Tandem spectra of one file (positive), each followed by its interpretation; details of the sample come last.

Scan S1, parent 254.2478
95.0852	6	C7H11+ loss of C9H21NO
97.1009	11	C7H13+ loss of C9H19NO
100.0755	6	C5H10NO+ loss of C11H22
100.1118	14	C6H14N+ loss of C10H18O
109.1010	4	C8H13+ loss of C8H19NO
111.1166	5	C8H15+ loss of C8H17NO
114.0912	9	C6H12NO+ loss of C10H20
121.1010	5	C9H13+ loss of C7H19NO
123.1168	5	C9H15+ loss of C7H17NO
125.0960	5	C8H13O+ loss of C8H19N
128.1070	7	C7H14NO+ loss of C9H18
135.1168	8	C10H15+ loss of C6H17NO
139.1118	5	C9H15O+ loss of C7H17N
149.1325	9
163.1482	6
219.2108	22	C16H27+ loss of H2O + NH3
237.2213	17	C16H29O+ loss of NH3
254.2478	100	precursor
Ion C16H32NO+, likely [M+H]+ of C16H31NO; structure open. Likely class: Fatty Acyls. Estimated probability 0.90. RT 38.9 min.

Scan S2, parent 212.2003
94.0648	1	C6H8N+ loss of C7H18O
95.0851	1	C7H11+ loss of C6H15NO
97.1007	1	C7H13+ loss of C6H13NO
100.1120	2	C6H14N+ loss of C7H12O
114.0912	1	C6H12NO+ loss of C7H14
119.0603	2
121.1008	1
123.1167	1	C9H15+ loss of C4H11NO
126.1271	1	C8H16N+ loss of C5H10O
128.1073	1	C7H14NO+ loss of C6H12
140.1431	1	C9H18N+ loss of C4H8O
141.1275	1	C9H17O+ loss of C4H9N
152.1427	1	C10H18N+ loss of C3H8O
153.1384	3
154.1591	1	C10H20N+ loss of C3H6O
177.1638	6	C13H21+ loss of H2O + NH3
195.1742	4	C13H23O+ loss of NH3
212.2008	100	precursor
The ion is C13H26NO+. Estimated probability 0.99. RT 39.2 min.

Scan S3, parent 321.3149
95.0852	10	C7H11+
97.0648	2	C6H9O+
97.1010	14	C7H13+
109.1010	8	C8H13+
111.0797	3	C7H11O+
111.1169	8	C8H15+
121.1011	7	C9H13+
123.1168	6	C9H15+ loss of C13H26O
125.1325	2	C9H17+ loss of C13H24O
128.9535	2
135.1167	6	C10H15+ loss of C12H26O
137.1319	3	C10H17+ loss of C12H24O
149.1324	5	C11H17+ loss of C11H24O
175.8209	2
177.1637	2	C13H21+ loss of C9H20O
191.1795	2	C14H23+ loss of C8H18O
303.3051	20	C22H39+ loss of H2O
321.3148	100	precursor
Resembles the [M+H-H2O]+ spectrum of Lactobacillic acid (CCCCCCC1CC1CCCCCCCCCC(=O)O, m/z 279.2682); the precursor differs by +C3H6. That gives C22H41O+. Treat the relationship as a lead only. RT 39.8 min.

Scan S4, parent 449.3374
123.0774	7
239.2832	7
290.2327	5	C15H32NO4+ loss of C11H13N
325.1714	4
329.3083	55	C23H39N+•
346.2656	8
372.9331	5
377.4142	6
389.3101	9
391.3137	9
393.3260	4
404.4207	10
413.4447	9
414.4365	5
421.4751	6
431.3268	100	C26H43N2O3+ loss of H2O
432.3026	13
433.2048	11
The ion is C26H45N2O4+. Estimated probability 0.95. RT 43.5 min.

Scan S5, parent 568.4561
123.1167	17	C9H15+
311.2940	10	C20H39O2+
368.3518	100	C23H46NO2+
394.3676	4	C25H48NO2+ loss of C8H14O4
568.4563	31	precursor
Best ion formula, uncertain: C33H62NO6+. Estimated probability 0.85. RT 43.5 min.

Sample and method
Organism or sample type: Homo sapiens
MS platform: LTQ Orbitrap Velos
Run details: time: 48 h; treatment: mock infection (no virus); method: lipidomics LC-MS/MS, positive mode, HSS T3, LTQ Orbitrap Velos; material: primary lung fibroblasts
Data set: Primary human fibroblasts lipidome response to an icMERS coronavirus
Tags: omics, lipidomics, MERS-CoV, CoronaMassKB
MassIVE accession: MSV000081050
